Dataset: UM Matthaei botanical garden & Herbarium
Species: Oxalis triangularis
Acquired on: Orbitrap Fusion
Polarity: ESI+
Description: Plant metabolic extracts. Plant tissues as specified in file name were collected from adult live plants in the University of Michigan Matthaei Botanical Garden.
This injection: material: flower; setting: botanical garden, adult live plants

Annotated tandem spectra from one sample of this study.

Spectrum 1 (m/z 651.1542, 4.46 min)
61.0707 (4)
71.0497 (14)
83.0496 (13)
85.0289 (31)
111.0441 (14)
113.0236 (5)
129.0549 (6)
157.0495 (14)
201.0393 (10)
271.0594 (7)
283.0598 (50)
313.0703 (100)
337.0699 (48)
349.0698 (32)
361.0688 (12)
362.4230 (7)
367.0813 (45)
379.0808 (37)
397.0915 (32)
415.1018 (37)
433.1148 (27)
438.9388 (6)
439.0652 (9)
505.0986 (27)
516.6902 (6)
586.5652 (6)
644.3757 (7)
C29H31O17+; most likely C29H30O17 as [M+H]+. No structure assigned. Likely class: Flavonoids. Confidence 0.97.
Peak formulas, by exact mass: 71.0497 C4H7O+ | 83.0496 C5H7O+ | 85.0289 C4H5O2+ | 111.0441 C6H7O2+ | 113.0236 C5H5O3+ | 129.0549 C6H9O3+ | 157.0495 C7H9O4+ | 201.0393 C8H9O6+ | 271.0594 C15H11O5+ | 283.0598 C16H11O5+ | 313.0703 C17H13O6+ | 337.0699 C19H13O6+ | 349.0698 C20H13O6+ | 367.0813 C20H15O7+ | 379.0808 C21H15O7+ | 397.0915 C21H17O8+ | 415.1018 C21H19O9+ | 433.1148 C21H21O10+ | 439.0652 C22H15O10+ | 505.0986 C23H21O13+

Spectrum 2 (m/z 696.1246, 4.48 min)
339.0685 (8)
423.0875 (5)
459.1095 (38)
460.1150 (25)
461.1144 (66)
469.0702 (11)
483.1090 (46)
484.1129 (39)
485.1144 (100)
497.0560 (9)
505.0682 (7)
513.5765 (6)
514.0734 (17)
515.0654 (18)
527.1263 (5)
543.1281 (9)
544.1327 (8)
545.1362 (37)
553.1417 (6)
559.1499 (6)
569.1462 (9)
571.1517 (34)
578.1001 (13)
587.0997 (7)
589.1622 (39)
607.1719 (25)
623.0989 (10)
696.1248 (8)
Unassigned.

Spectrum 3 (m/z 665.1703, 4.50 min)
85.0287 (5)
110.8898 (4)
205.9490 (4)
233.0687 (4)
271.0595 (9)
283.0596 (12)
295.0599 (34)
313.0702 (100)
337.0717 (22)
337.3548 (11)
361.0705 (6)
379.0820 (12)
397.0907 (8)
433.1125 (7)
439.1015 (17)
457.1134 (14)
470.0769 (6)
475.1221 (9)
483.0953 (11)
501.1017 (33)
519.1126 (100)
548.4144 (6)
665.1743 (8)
C30H33O17+; most likely C30H32O17 as [M+H]+. No structure assigned. Confidence 0.99.
Chance of each structure for C30H32O17 [M+H]+: 19% CC1OC(OC2C(c3c(O)cc(O)c4c(=O)cc(-c5ccc(O)cc5)oc34)OC(COC(=O)CC(=O)O)C(O)C2O)C(O)C(O)C1O (in silico) | 81% not listed
Peak formulas, by exact mass: 85.0287 C4H5O2+ | 271.0595 C15H11O5+ | 283.0596 C16H11O5+ | 295.0599 C17H11O5+ | 313.0702 C17H13O6+ | 337.0717 C19H13O6+ | 361.0705 C21H13O6+ | 379.0820 C21H15O7+ | 397.0907 C21H17O8+ | 433.1125 C21H21O10+ | 439.1015 C23H19O9+ | 457.1134 C23H21O10+ | 475.1221 C23H23O11+ | 501.1017 C24H21O12+ | 519.1126 C24H23O13+ | 665.1743 C30H33O17+ precursor

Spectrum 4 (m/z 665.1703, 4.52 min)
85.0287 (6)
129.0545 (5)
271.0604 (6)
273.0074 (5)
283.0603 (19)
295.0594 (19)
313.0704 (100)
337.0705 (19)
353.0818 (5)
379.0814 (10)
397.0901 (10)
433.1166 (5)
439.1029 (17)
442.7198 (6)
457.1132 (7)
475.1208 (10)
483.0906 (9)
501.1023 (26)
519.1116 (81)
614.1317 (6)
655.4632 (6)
C30H33O17+; most likely C30H32O17 as [M+H]+. No structure assigned. Confidence 0.99.
Chance of each structure for C30H32O17 [M+H]+: 19% CC1OC(OC2C(c3c(O)cc(O)c4c(=O)cc(-c5ccc(O)cc5)oc34)OC(COC(=O)CC(=O)O)C(O)C2O)C(O)C(O)C1O (in silico) | 81% not listed
Peak formulas, by exact mass: 85.0287 C4H5O2+ | 129.0545 C6H9O3+ | 271.0604 C15H11O5+ | 283.0603 C16H11O5+ | 295.0594 C17H11O5+ | 313.0704 C17H13O6+ | 337.0705 C19H13O6+ | 353.0818 C23H13O4+ | 379.0814 C21H15O7+ | 397.0901 C21H17O8+ | 439.1029 C23H19O9+ | 457.1132 C23H21O10+ | 483.0906 C24H19O11+ | 501.1023 C24H21O12+ | 519.1116 C24H23O13+

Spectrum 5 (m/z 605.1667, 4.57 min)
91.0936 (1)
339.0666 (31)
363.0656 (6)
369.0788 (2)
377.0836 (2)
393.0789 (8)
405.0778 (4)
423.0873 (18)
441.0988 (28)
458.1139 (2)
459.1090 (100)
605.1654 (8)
Not annotated.

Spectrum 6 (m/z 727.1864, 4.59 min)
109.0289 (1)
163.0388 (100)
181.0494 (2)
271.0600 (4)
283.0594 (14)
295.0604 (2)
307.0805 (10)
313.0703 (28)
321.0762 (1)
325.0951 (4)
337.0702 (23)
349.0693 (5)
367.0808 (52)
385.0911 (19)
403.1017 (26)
C35H35O17+; most likely C35H34O17 as [M+H]+. No structure assigned. Likely class: Flavonoids. Confidence 0.98.
Chance of each structure for C35H34O17 [M+H]+: 17% O=C(C=Cc1ccc(O)c(O)c1)OCC1OC(OC2C(c3c(O)cc4oc(-c5ccc(O)cc5)cc(=O)c4c3O)OCC(O)C2O)C(O)C(O)C1O (in silico) | 83% not listed
Peak formulas, by exact mass: 163.0388 C9H7O3+ | 283.0594 C16H11O5+ | 307.0805 C15H15O7+ | 313.0703 C17H13O6+ | 337.0702 C19H13O6+ | 349.0693 C20H13O6+ | 367.0808 C20H15O7+ | 385.0911 C20H17O8+ | 403.1017 C20H19O9+

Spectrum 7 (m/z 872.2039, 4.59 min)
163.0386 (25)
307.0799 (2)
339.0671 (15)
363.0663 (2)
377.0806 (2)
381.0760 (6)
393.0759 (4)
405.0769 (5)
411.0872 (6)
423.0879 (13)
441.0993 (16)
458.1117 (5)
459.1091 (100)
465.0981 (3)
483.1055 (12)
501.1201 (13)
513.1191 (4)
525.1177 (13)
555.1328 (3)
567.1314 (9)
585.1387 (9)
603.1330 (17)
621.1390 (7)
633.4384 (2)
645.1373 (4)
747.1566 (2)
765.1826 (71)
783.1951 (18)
No confident match or formula.

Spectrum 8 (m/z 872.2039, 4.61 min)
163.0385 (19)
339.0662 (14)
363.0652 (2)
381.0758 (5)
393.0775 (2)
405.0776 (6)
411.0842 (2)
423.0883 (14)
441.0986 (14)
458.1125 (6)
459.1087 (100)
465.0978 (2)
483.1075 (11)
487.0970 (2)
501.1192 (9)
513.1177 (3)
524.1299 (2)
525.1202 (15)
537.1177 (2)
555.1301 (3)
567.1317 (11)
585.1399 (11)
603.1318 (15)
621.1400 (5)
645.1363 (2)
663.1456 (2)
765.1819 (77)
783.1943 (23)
No annotation.

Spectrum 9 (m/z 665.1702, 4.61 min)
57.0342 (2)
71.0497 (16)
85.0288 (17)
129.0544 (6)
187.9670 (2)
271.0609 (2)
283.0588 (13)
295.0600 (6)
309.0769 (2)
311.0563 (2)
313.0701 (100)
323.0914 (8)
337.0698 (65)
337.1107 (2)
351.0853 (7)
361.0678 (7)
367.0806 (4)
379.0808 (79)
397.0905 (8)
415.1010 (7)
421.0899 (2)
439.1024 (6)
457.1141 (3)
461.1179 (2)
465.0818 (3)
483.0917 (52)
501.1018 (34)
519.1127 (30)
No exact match. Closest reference: isovitexin 2''-O-rhamnoside, CC1OC(OC2C(c3c(O)cc4oc(-c5ccc(O)cc5)cc(=O)c4c3O)OC(CO)C(O)C2O)C(O)C(O)C1O ([M+H]+ 579.1708), shifted by +86.0004 (+C3H2O3). So [M+H]+ of C30H32O17. Treat the relationship as a lead only.
Peak formulas, by exact mass: 71.0497 C4H7O+ | 85.0288 C4H5O2+ | 129.0544 C6H9O3+ | 271.0609 C15H11O5+ | 295.0600 C17H11O5+ | 309.0769 C18H13O5+ | 313.0701 C17H13O6+ | 323.0914 C19H15O5+ | 337.0698 C19H13O6+ | 351.0853 C20H15O6+ | 367.0806 C20H15O7+ | 379.0808 C21H15O7+ | 397.0905 C21H17O8+ | 415.1010 C21H19O9+ | 483.0917 C24H19O11+ | 501.1018 C24H21O12+ | 519.1127 C24H23O13+

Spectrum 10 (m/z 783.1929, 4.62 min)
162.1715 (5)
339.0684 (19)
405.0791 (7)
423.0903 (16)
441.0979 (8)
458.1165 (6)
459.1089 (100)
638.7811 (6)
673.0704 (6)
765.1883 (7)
Unassigned.

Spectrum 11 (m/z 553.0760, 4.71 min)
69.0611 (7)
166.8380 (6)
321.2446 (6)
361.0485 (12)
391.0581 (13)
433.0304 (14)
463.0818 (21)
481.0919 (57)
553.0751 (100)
Unassigned.

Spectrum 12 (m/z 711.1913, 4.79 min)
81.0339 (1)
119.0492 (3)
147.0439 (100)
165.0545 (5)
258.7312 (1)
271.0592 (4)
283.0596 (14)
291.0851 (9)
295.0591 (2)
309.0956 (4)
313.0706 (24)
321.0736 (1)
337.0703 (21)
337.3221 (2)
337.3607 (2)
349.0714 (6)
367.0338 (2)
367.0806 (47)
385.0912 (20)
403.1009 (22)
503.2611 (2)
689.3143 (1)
C35H35O16+; most likely C35H34O16 as [M+H]+. No structure assigned. Likely class: Flavonoids. Confidence 0.99.
Peak formulas, by exact mass: 147.0439 C9H7O2+ | 165.0545 C9H9O3+ | 271.0592 C15H11O5+ | 283.0596 C16H11O5+ | 309.0956 C15H17O7+ | 313.0706 C17H13O6+ | 337.0703 C19H13O6+ | 349.0714 C20H13O6+ | 367.0806 C20H15O7+ | 385.0912 C20H17O8+ | 403.1009 C20H19O9+

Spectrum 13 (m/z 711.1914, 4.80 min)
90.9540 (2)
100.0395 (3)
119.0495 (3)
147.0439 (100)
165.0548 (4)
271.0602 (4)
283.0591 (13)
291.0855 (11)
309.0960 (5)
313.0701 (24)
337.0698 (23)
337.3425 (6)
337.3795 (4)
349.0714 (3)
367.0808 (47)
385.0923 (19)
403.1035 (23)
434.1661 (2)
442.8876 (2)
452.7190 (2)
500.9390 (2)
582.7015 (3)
C35H35O16+; most likely C35H34O16 as [M+H]+. No structure assigned. Likely class: Flavonoids. Confidence 0.99.
Peak formulas, by exact mass: 147.0439 C9H7O2+ | 283.0591 C16H11O5+ | 291.0855 C15H15O6+ | 309.0960 C15H17O7+ | 313.0701 C17H13O6+ | 337.0698 C19H13O6+ | 367.0808 C20H15O7+ | 385.0923 C20H17O8+ | 403.1035 C20H19O9+

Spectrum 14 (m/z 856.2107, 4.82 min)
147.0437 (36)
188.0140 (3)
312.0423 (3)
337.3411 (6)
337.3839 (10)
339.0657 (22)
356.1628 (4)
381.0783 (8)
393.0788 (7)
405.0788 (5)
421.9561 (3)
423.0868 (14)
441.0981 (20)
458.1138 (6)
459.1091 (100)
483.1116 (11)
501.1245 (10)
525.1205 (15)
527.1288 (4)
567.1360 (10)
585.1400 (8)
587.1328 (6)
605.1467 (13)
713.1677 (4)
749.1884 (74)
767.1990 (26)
No annotation.

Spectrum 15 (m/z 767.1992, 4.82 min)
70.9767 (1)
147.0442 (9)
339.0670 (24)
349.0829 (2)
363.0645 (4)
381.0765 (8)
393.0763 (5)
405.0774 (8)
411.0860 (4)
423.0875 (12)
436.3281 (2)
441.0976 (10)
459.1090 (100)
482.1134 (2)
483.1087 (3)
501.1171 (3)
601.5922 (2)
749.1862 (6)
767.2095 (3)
No annotation.

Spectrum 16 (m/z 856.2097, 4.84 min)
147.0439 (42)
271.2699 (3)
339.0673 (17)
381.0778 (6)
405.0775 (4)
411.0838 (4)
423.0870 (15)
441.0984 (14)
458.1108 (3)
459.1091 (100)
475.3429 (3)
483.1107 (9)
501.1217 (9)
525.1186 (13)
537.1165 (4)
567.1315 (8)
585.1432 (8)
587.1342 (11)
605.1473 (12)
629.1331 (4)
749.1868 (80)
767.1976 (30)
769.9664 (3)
No annotation.

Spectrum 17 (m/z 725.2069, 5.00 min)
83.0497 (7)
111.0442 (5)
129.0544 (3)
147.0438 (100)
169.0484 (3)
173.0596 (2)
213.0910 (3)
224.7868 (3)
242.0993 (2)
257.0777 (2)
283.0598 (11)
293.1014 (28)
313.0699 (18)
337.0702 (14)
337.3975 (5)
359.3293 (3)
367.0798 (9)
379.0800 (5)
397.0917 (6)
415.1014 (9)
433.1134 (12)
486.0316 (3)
C36H37O16+; most likely C36H36O16 as [M+H]+. No structure assigned. Likely class: Flavonoids. Confidence 0.92.
Chance of each structure for C36H36O16 [M+H]+: 13% CC1OC(OC2C(c3c(O)cc4oc(-c5ccc(O)cc5)cc(=O)c4c3O)OC(CO)C(O)C2O)C(O)C(O)C1OC(=O)C=Cc1ccc(O)cc1 (in silico) | 87% not listed
Peak formulas, by exact mass: 83.0497 C5H7O+ | 111.0442 C6H7O2+ | 147.0438 C9H7O2+ | 283.0598 C16H11O5+ | 293.1014 C15H17O6+ | 313.0699 C17H13O6+ | 337.0702 C19H13O6+ | 367.0798 C20H15O7+ | 379.0800 C21H15O7+ | 397.0917 C21H17O8+ | 415.1014 C21H19O9+ | 433.1134 C21H21O10+

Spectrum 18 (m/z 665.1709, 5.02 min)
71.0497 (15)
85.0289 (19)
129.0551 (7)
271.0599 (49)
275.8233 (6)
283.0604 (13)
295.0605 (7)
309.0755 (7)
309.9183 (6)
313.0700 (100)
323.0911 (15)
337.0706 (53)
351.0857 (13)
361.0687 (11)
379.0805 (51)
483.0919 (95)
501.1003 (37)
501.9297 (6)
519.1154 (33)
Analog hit: isovitexin 2''-O-rhamnoside | CC1OC(OC2C(c3c(O)cc4oc(-c5ccc(O)cc5)cc(=O)c4c3O)OC(CO)C(O)C2O)C(O)C(O)C1O | [M+H]+ | delta +86.0004 | +C3H2O3. That gives C30H32O17 ([M+H]+). The link is tentative.
Peak formulas, by exact mass: 71.0497 C4H7O+ | 85.0289 C4H5O2+ | 129.0551 C6H9O3+ | 271.0599 C15H11O5+ | 283.0604 C16H11O5+ | 295.0605 C17H11O5+ | 309.0755 C18H13O5+ | 313.0700 C17H13O6+ | 323.0911 C19H15O5+ | 337.0706 C19H13O6+ | 351.0857 C20H15O6+ | 379.0805 C21H15O7+ | 483.0919 C24H19O11+ | 519.1154 C24H23O13+

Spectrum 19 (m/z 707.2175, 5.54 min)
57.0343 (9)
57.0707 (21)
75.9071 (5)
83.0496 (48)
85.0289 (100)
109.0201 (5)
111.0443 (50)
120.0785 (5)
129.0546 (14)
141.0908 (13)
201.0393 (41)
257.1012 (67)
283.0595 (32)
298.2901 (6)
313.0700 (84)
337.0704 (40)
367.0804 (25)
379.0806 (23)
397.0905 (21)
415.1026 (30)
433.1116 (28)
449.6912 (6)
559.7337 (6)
Ion formula probably C33H39O17+. Likely class: Flavonoids. Confidence 0.89.
Peak formulas, by exact mass: 57.0343 C3H5O+ | 57.0707 C4H9+ | 83.0496 C5H7O+ | 85.0289 C4H5O2+ | 111.0443 C6H7O2+ | 129.0546 C6H9O3+ | 141.0908 C8H13O2+ | 201.0393 C8H9O6+ | 257.1012 C12H17O6+ | 283.0595 C16H11O5+ | 313.0700 C17H13O6+ | 337.0704 C19H13O6+ | 367.0804 C20H15O7+ | 379.0806 C21H15O7+ | 397.0905 C21H17O8+ | 415.1026 C21H19O9+ | 433.1116 C21H21O10+

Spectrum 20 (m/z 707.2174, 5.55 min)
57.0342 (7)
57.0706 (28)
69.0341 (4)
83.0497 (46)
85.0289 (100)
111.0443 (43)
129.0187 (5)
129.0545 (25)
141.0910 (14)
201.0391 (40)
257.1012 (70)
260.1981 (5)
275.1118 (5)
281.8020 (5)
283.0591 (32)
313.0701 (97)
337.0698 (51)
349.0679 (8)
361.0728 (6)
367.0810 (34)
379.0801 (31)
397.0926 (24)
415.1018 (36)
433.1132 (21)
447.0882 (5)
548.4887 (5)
Ion formula probably C33H39O17+. Likely class: Flavonoids. Confidence 0.89.
Peak formulas, by exact mass: 57.0342 C3H5O+ | 57.0706 C4H9+ | 69.0341 C4H5O+ | 83.0497 C5H7O+ | 85.0289 C4H5O2+ | 111.0443 C6H7O2+ | 129.0187 C5H5O4+ | 129.0545 C6H9O3+ | 141.0910 C8H13O2+ | 201.0391 C8H9O6+ | 257.1012 C12H17O6+ | 275.1118 C12H19O7+ | 283.0591 C16H11O5+ | 313.0701 C17H13O6+ | 337.0698 C19H13O6+ | 361.0728 C21H13O6+ | 367.0810 C20H15O7+ | 379.0801 C21H15O7+ | 397.0926 C21H17O8+ | 415.1018 C21H19O9+ | 433.1132 C21H21O10+
